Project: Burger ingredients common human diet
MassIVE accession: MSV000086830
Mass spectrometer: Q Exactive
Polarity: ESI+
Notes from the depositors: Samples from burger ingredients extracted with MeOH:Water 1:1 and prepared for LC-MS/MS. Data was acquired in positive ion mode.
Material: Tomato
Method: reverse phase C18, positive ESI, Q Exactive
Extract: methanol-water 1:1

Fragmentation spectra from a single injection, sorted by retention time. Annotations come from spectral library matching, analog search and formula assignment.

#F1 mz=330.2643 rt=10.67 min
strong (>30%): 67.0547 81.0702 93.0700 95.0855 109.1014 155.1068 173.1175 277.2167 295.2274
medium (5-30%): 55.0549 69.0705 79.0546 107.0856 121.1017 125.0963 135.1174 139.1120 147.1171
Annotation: The ion is C18H36NO4+. (p = 1.00).
Peaks: 295.2274 C18H31O3+ (loss of H2O + NH3); 277.2167 C18H29O2+ (loss of 2 H2O + NH3); 173.1175 C9H17O3+; 155.1068 C9H15O2+; 147.1171 C11H15+; 139.1120 C9H15O+; 135.1174 C10H15+; 125.0963 C8H13O+; 109.1014 C8H13+; 107.0856 C8H11+; 95.0855 C7H11+; 93.0700 C7H9+; 81.0702 C6H9+; 79.0546 C6H7+; 69.0705 C5H9+; 67.0547 C5H7+; 55.0549 C4H7+

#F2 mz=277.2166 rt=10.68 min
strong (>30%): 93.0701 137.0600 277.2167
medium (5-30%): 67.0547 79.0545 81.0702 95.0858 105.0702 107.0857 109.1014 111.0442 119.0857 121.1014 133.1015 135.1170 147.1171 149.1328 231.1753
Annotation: The ion is C18H29O2+. Likely class: Fatty Acyls. (p = 1.00).
Peaks: 277.2167 C18H29O2+ (precursor); 231.1753 C16H23O+ (loss of C2H6O); 149.1328 C11H17+; 147.1171 C11H15+; 137.0600 C8H9O2+; 135.1170 C10H15+; 133.1015 C10H13+; 119.0857 C9H11+; 111.0442 C6H7O2+; 109.1014 C8H13+; 107.0857 C8H11+; 105.0702 C8H9+; 95.0858 C7H11+; 93.0701 C7H9+; 81.0702 C6H9+; 79.0545 C6H7+; 67.0547 C5H7+

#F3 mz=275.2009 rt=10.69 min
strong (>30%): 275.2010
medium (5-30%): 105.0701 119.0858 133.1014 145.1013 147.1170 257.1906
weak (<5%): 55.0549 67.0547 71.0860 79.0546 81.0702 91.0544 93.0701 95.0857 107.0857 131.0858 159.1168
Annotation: The ion is C18H27O2+. Likely class: Fatty Acyls. (p = 1.00).
Peaks: 275.2010 C18H27O2+ (precursor); 257.1906 C18H25O+ (loss of H2O); 159.1168 C12H15+; 147.1170 C11H15+; 145.1013 C11H13+; 133.1014 C10H13+; 131.0858 C10H11+; 119.0858 C9H11+; 107.0857 C8H11+; 105.0701 C8H9+; 95.0857 C7H11+; 93.0701 C7H9+; 91.0544 C7H7+; 81.0702 C6H9+; 79.0546 C6H7+; 71.0860 C5H11+; 67.0547 C5H7+; 55.0549 C4H7+

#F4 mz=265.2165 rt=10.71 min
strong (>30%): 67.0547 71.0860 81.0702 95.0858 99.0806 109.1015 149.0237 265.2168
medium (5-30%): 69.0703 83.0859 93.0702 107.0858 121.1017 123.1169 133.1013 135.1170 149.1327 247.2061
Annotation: The ion is C17H29O2+. Likely class: Fatty Acyls. (p = 1.00).
Peaks: 265.2168 C17H29O2+ (precursor); 247.2061 C17H27O+ (loss of H2O); 149.1327 C11H17+; 135.1170 C10H15+; 133.1013 C10H13+; 123.1169 C9H15+; 109.1015 C8H13+; 107.0858 C8H11+; 99.0806 C6H11O+; 95.0858 C7H11+; 93.0702 C7H9+; 83.0859 C6H11+; 81.0702 C6H9+; 71.0860 C5H11+; 69.0703 C5H9+; 67.0547 C5H7+

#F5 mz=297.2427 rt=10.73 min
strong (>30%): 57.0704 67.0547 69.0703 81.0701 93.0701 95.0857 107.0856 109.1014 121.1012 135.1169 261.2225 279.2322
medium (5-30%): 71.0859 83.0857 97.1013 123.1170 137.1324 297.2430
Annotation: The ion is C18H33O3+. (p = 1.00).
Peaks: 297.2430 C18H33O3+ (precursor); 279.2322 C18H31O2+ (loss of H2O); 261.2225 C18H29O+ (loss of 2 H2O); 137.1324 C10H17+; 135.1169 C10H15+; 123.1170 C9H15+; 109.1014 C8H13+; 107.0856 C8H11+; 97.1013 C7H13+; 95.0857 C7H11+; 93.0701 C7H9+; 83.0857 C6H11+; 81.0701 C6H9+; 71.0859 C5H11+; 69.0703 C5H9+; 67.0547 C5H7+; 57.0704 C4H9+

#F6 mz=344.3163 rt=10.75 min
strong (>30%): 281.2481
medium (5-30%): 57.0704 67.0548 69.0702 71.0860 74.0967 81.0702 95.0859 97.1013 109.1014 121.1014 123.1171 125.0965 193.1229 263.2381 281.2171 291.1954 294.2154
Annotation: Ion C20H42NO3+, likely [M+NH4]+ of C20H38O3; structure open. Likely class: Fatty Acyls. (p = 0.93).
Peaks: 281.2481 C18H33O2+ (loss of C2H9NO); 263.2381 C18H31O+ (loss of C2H11NO2); 125.0965 C8H13O+; 123.1171 C9H15+; 109.1014 C8H13+; 97.1013 C7H13+; 95.0859 C7H11+; 81.0702 C6H9+; 71.0860 C5H11+; 69.0702 C5H9+; 67.0548 C5H7+; 57.0704 C4H9+

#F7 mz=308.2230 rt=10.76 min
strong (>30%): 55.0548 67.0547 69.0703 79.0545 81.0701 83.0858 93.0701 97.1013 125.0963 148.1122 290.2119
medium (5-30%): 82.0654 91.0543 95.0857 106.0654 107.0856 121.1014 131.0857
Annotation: The ion is C18H30NO3+. (p = 1.00).
Peaks: 290.2119 C18H28NO2+ (loss of H2O); 148.1122 C10H14N+; 131.0857 C10H11+; 125.0963 C8H13O+; 107.0856 C8H11+; 106.0654 C7H8N+; 97.1013 C7H13+; 95.0857 C7H11+; 93.0701 C7H9+; 91.0543 C7H7+; 83.0858 C6H11+; 82.0654 C5H8N+; 81.0701 C6H9+; 79.0545 C6H7+; 69.0703 C5H9+; 67.0547 C5H7+; 55.0548 C4H7+

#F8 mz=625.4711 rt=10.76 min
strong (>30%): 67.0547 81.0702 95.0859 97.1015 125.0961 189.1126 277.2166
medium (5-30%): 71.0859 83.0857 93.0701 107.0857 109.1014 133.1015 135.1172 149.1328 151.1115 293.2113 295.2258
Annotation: The ion is C36H65O8+. (p = 0.96).
Peaks: 293.2113 C18H29O3+; 277.2166 C18H29O2+; 189.1126 C9H17O4+; 151.1115 C10H15O+; 149.1328 C11H17+; 135.1172 C10H15+; 133.1015 C10H13+; 125.0961 C8H13O+; 109.1014 C8H13+; 107.0857 C8H11+; 97.1015 C7H13+; 95.0859 C7H11+; 93.0701 C7H9+; 83.0857 C6H11+; 81.0702 C6H9+; 71.0859 C5H11+; 67.0547 C5H7+

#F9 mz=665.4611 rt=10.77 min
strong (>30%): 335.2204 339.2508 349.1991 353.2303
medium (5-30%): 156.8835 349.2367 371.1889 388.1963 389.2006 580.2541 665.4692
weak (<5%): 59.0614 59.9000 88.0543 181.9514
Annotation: No confident match or formula.

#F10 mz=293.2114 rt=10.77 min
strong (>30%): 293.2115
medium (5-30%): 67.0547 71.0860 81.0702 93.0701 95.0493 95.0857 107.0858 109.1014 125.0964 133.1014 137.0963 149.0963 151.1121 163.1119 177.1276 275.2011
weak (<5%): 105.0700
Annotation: The ion is C18H29O3+. (p = 1.00) May be an in-source fragment of F8.
Peaks: 293.2115 C18H29O3+ (precursor); 275.2011 C18H27O2+ (loss of H2O); 177.1276 C12H17O+; 163.1119 C11H15O+; 151.1121 C10H15O+; 149.0963 C10H13O+; 137.0963 C9H13O+; 133.1014 C10H13+; 125.0964 C8H13O+; 109.1014 C8H13+; 107.0858 C8H11+; 105.0700 C8H9+; 95.0857 C7H11+; 95.0493 C6H7O+; 93.0701 C7H9+; 81.0702 C6H9+; 71.0860 C5H11+; 67.0547 C5H7+

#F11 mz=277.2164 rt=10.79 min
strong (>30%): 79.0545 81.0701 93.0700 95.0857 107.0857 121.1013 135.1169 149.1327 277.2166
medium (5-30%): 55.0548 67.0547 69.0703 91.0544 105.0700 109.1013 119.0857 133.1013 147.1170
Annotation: The ion is C18H29O2+. (p = 1.00).
Peaks: 277.2166 C18H29O2+ (precursor); 149.1327 C11H17+; 147.1170 C11H15+; 135.1169 C10H15+; 133.1013 C10H13+; 119.0857 C9H11+; 109.1013 C8H13+; 107.0857 C8H11+; 105.0700 C8H9+; 95.0857 C7H11+; 93.0700 C7H9+; 91.0544 C7H7+; 81.0701 C6H9+; 79.0545 C6H7+; 69.0703 C5H9+; 67.0547 C5H7+; 55.0548 C4H7+

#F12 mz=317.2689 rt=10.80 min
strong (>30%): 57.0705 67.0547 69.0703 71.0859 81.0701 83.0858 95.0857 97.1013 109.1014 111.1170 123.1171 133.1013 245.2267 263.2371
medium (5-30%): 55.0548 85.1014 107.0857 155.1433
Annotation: Formula C18H36O4, ion [M+H]+. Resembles 9,10-Dihydroxystearic acid (CCCCCCCCC(O)C(O)CCCCCCCC(=O)O) but not peak for peak; possibly an isomer. Branching and double-bond position are not determined by this spectrum. Class: Lipids and lipid-like molecules / Fatty Acyls.
Peaks: 263.2371 C18H31O+ (loss of 3 H2O); 109.1014 C8H13+; 97.1013 C7H13+; 95.0857 C7H11+; 83.0858 C6H11+; 81.0701 C6H9+; 71.0859 C5H11+; 69.0703 C5H9+; 67.0547 C5H7+; 57.0705 C4H9+; 55.0548 C4H7+

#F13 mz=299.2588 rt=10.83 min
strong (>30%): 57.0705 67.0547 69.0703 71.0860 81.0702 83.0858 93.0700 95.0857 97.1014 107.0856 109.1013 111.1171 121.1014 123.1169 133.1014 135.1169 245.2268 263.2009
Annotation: The ion is C18H35O3+. (p = 1.00).
Peaks: 245.2268 C18H29+ (loss of 3 H2O); 135.1169 C10H15+; 133.1014 C10H13+; 123.1169 C9H15+; 111.1171 C8H15+; 109.1013 C8H13+; 107.0856 C8H11+; 97.1014 C7H13+; 95.0857 C7H11+; 93.0700 C7H9+; 83.0858 C6H11+; 81.0702 C6H9+; 71.0860 C5H11+; 69.0703 C5H9+; 67.0547 C5H7+; 57.0705 C4H9+

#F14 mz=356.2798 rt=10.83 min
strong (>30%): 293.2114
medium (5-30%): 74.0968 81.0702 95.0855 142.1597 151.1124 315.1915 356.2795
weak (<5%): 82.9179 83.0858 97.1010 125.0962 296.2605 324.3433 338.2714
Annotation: The ion is C20H38NO4+. (p = 0.94).
Peaks: 356.2795 C20H38NO4+ (precursor); 293.2114 C18H29O3+ (loss of C2H9NO); 151.1124 C10H15O+; 142.1597 C9H20N+; 125.0962 C8H13O+; 97.1010 C7H13+; 95.0855 C7H11+; 81.0702 C6H9+; 74.0968 C4H12N+

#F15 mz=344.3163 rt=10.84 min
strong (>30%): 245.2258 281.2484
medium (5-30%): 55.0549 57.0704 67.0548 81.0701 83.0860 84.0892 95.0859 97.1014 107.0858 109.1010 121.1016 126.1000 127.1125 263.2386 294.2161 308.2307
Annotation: Ion C20H42NO3+, likely [M+NH4]+ of C20H38O3; structure open. Likely class: Fatty Acyls. (p = 0.90).
Peaks: 281.2484 C18H33O2+ (loss of C2H9NO); 245.2258 C18H29+ (loss of C2H13NO3); 127.1125 C8H15O+; 109.1010 C8H13+; 107.0858 C8H11+; 97.1014 C7H13+; 95.0859 C7H11+; 83.0860 C6H11+; 81.0701 C6H9+; 67.0548 C5H7+; 57.0704 C4H9+; 55.0549 C4H7+

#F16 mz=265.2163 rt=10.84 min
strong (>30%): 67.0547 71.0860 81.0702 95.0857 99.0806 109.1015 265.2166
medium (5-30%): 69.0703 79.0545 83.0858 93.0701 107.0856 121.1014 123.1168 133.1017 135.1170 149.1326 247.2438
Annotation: The ion is C17H29O2+. Likely class: Fatty Acyls. (p = 1.00).
Peaks: 265.2166 C17H29O2+ (precursor); 149.1326 C11H17+; 135.1170 C10H15+; 133.1017 C10H13+; 123.1168 C9H15+; 109.1015 C8H13+; 107.0856 C8H11+; 99.0806 C6H11O+; 95.0857 C7H11+; 93.0701 C7H9+; 83.0858 C6H11+; 81.0702 C6H9+; 79.0545 C6H7+; 71.0860 C5H11+; 69.0703 C5H9+; 67.0547 C5H7+

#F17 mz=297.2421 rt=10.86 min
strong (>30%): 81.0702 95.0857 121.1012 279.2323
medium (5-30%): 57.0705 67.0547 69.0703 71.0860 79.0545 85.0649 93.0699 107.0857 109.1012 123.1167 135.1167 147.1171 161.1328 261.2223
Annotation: The ion is C18H33O3+. (p = 1.00).
Peaks: 279.2323 C18H31O2+ (loss of H2O); 261.2223 C18H29O+ (loss of 2 H2O); 161.1328 C12H17+; 147.1171 C11H15+; 135.1167 C10H15+; 123.1167 C9H15+; 109.1012 C8H13+; 107.0857 C8H11+; 95.0857 C7H11+; 93.0699 C7H9+; 85.0649 C5H9O+; 81.0702 C6H9+; 79.0545 C6H7+; 71.0860 C5H11+; 69.0703 C5H9+; 67.0547 C5H7+; 57.0705 C4H9+

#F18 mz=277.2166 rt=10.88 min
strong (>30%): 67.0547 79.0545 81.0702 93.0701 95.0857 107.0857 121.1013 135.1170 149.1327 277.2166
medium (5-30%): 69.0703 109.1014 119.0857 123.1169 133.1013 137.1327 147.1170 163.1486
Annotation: The ion is C18H29O2+. (p = 1.00).
Peaks: 277.2166 C18H29O2+ (precursor); 163.1486 C12H19+; 149.1327 C11H17+; 147.1170 C11H15+; 137.1327 C10H17+; 135.1170 C10H15+; 133.1013 C10H13+; 123.1169 C9H15+; 119.0857 C9H11+; 109.1014 C8H13+; 107.0857 C8H11+; 95.0857 C7H11+; 93.0701 C7H9+; 81.0702 C6H9+; 79.0545 C6H7+; 69.0703 C5H9+; 67.0547 C5H7+

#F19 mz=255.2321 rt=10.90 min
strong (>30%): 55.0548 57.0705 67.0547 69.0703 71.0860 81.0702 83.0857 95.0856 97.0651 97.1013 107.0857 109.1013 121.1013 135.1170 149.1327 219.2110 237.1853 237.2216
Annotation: The ion is C16H31O2+. Likely class: Fatty Acyls. (p = 1.00).
Peaks: 237.2216 C16H29O+ (loss of H2O); 219.2110 C16H27+ (loss of 2 H2O); 135.1170 C10H15+; 109.1013 C8H13+; 107.0857 C8H11+; 97.1013 C7H13+; 97.0651 C6H9O+; 95.0856 C7H11+; 83.0857 C6H11+; 81.0702 C6H9+; 71.0860 C5H11+; 69.0703 C5H9+; 67.0547 C5H7+; 57.0705 C4H9+; 55.0548 C4H7+

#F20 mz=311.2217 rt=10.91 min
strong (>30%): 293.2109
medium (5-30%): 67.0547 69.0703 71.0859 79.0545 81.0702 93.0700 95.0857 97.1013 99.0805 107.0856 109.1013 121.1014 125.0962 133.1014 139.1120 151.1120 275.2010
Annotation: The ion is C18H31O4+. (p = 1.00).
Peaks: 293.2109 C18H29O3+ (loss of H2O); 275.2010 C18H27O2+ (loss of 2 H2O); 151.1120 C10H15O+; 139.1120 C9H15O+; 133.1014 C10H13+; 125.0962 C8H13O+; 109.1013 C8H13+; 107.0856 C8H11+; 99.0805 C6H11O+; 97.1013 C7H13+; 95.0857 C7H11+; 93.0700 C7H9+; 81.0702 C6H9+; 79.0545 C6H7+; 71.0859 C5H11+; 69.0703 C5H9+; 67.0547 C5H7+

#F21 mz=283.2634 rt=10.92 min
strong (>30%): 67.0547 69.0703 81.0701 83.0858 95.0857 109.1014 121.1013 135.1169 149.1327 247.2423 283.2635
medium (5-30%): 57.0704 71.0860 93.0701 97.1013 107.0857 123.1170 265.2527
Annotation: The ion is C18H35O2+. (p = 1.00).
Peaks: 283.2635 C18H35O2+ (precursor); 265.2527 C18H33O+ (loss of H2O); 247.2423 C18H31+ (loss of 2 H2O); 149.1327 C11H17+; 135.1169 C10H15+; 123.1170 C9H15+; 109.1014 C8H13+; 107.0857 C8H11+; 97.1013 C7H13+; 95.0857 C7H11+; 93.0701 C7H9+; 83.0858 C6H11+; 81.0701 C6H9+; 71.0860 C5H11+; 69.0703 C5H9+; 67.0547 C5H7+; 57.0704 C4H9+

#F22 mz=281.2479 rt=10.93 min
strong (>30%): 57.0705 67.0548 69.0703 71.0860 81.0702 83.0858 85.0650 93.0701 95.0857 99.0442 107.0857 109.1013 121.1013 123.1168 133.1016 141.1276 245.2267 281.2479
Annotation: The ion is C18H33O2+. (p = 1.00).
Peaks: 281.2479 C18H33O2+ (precursor); 245.2267 C18H29+ (loss of 2 H2O); 141.1276 C9H17O+; 133.1016 C10H13+; 123.1168 C9H15+; 109.1013 C8H13+; 107.0857 C8H11+; 99.0442 C5H7O2+; 95.0857 C7H11+; 93.0701 C7H9+; 85.0650 C5H9O+; 83.0858 C6H11+; 81.0702 C6H9+; 71.0860 C5H11+; 69.0703 C5H9+; 67.0548 C5H7+; 57.0705 C4H9+

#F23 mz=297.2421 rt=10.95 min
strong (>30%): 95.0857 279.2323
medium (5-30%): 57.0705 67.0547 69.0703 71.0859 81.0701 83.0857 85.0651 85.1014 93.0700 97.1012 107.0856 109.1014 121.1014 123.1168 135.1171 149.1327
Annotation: The ion is C18H33O3+. (p = 1.00).
Peaks: 279.2323 C18H31O2+ (loss of H2O); 149.1327 C11H17+; 135.1171 C10H15+; 123.1168 C9H15+; 109.1014 C8H13+; 107.0856 C8H11+; 97.1012 C7H13+; 95.0857 C7H11+; 93.0700 C7H9+; 85.1014 C6H13+; 85.0651 C5H9O+; 83.0857 C6H11+; 81.0701 C6H9+; 71.0859 C5H11+; 69.0703 C5H9+; 67.0547 C5H7+; 57.0705 C4H9+

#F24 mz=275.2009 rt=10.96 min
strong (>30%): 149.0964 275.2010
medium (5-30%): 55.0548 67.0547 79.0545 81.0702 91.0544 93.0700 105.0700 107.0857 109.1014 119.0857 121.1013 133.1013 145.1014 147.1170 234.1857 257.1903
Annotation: The ion is C18H27O2+. Likely class: Fatty Acyls. (p = 1.00).
Peaks: 275.2010 C18H27O2+ (precursor); 257.1903 C18H25O+ (loss of H2O); 149.0964 C10H13O+; 147.1170 C11H15+; 145.1014 C11H13+; 133.1013 C10H13+; 119.0857 C9H11+; 109.1014 C8H13+; 107.0857 C8H11+; 105.0700 C8H9+; 93.0700 C7H9+; 91.0544 C7H7+; 81.0702 C6H9+; 79.0545 C6H7+; 67.0547 C5H7+; 55.0548 C4H7+

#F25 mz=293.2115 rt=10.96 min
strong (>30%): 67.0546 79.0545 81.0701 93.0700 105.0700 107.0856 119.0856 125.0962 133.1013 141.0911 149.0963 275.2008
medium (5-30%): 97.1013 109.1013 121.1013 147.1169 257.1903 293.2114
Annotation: The ion is C18H29O3+. Likely class: Fatty Acyls. (p = 1.00).
Peaks: 293.2114 C18H29O3+ (precursor); 275.2008 C18H27O2+ (loss of H2O); 257.1903 C18H25O+ (loss of 2 H2O); 149.0963 C10H13O+; 147.1169 C11H15+; 141.0911 C8H13O2+; 133.1013 C10H13+; 125.0962 C8H13O+; 119.0856 C9H11+; 109.1013 C8H13+; 107.0856 C8H11+; 105.0700 C8H9+; 97.1013 C7H13+; 93.0700 C7H9+; 81.0701 C6H9+; 79.0545 C6H7+; 67.0546 C5H7+

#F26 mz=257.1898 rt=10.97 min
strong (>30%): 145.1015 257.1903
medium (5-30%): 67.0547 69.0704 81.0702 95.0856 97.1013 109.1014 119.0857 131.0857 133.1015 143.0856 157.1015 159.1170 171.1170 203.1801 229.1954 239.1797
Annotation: The ion is C18H25O+. (p = 1.00) Co-elutes with F24, which gives this ion as a fragment: possibly formed in the source.
Peaks: 257.1903 C18H25O+ (precursor); 239.1797 C18H23+ (loss of H2O); 229.1954 C17H25+ (loss of CO); 203.1801 C15H23+ (loss of C3H2O); 171.1170 C13H15+ (loss of C5H10O); 159.1170 C12H15+ (loss of C6H10O); 157.1015 C12H13+; 145.1015 C11H13+; 143.0856 C11H11+; 133.1015 C10H13+; 131.0857 C10H11+; 119.0857 C9H11+; 109.1014 C8H13+; 97.1013 C7H13+; 95.0856 C7H11+; 81.0702 C6H9+; 69.0704 C5H9+; 67.0547 C5H7+

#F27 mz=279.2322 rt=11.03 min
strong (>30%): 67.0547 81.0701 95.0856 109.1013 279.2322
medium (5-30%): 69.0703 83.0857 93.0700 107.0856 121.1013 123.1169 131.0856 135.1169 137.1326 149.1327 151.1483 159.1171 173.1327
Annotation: The ion is C18H31O2+. Likely class: Fatty Acyls. (p = 1.00).
Peaks: 279.2322 C18H31O2+ (precursor); 151.1483 C11H19+; 149.1327 C11H17+; 137.1326 C10H17+; 135.1169 C10H15+; 131.0856 C10H11+; 123.1169 C9H15+; 109.1013 C8H13+; 107.0856 C8H11+; 95.0856 C7H11+; 93.0700 C7H9+; 83.0857 C6H11+; 81.0701 C6H9+; 69.0703 C5H9+; 67.0547 C5H7+

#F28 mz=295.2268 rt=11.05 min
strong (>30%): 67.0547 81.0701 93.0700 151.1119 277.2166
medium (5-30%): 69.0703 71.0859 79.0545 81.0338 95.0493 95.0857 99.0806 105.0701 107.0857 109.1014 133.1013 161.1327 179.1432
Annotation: The ion is C18H31O3+. Likely class: Fatty Acyls. (p = 1.00).
Peaks: 277.2166 C18H29O2+ (loss of H2O); 179.1432 C12H19O+; 161.1327 C12H17+; 151.1119 C10H15O+; 133.1013 C10H13+; 109.1014 C8H13+; 107.0857 C8H11+; 105.0701 C8H9+; 99.0806 C6H11O+; 95.0857 C7H11+; 95.0493 C6H7O+; 93.0700 C7H9+; 81.0701 C6H9+; 81.0338 C5H5O+; 79.0545 C6H7+; 71.0859 C5H11+; 69.0703 C5H9+; 67.0547 C5H7+

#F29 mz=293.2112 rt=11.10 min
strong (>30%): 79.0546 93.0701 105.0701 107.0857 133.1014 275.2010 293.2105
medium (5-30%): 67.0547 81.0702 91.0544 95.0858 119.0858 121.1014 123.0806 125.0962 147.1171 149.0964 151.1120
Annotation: The ion is C18H29O3+. Likely class: Fatty Acyls. (p = 1.00).
Peaks: 293.2105 C18H29O3+ (precursor); 275.2010 C18H27O2+ (loss of H2O); 151.1120 C10H15O+; 149.0964 C10H13O+; 147.1171 C11H15+; 133.1014 C10H13+; 125.0962 C8H13O+; 123.0806 C8H11O+; 119.0858 C9H11+; 107.0857 C8H11+; 105.0701 C8H9+; 95.0858 C7H11+; 93.0701 C7H9+; 91.0544 C7H7+; 81.0702 C6H9+; 79.0546 C6H7+; 67.0547 C5H7+
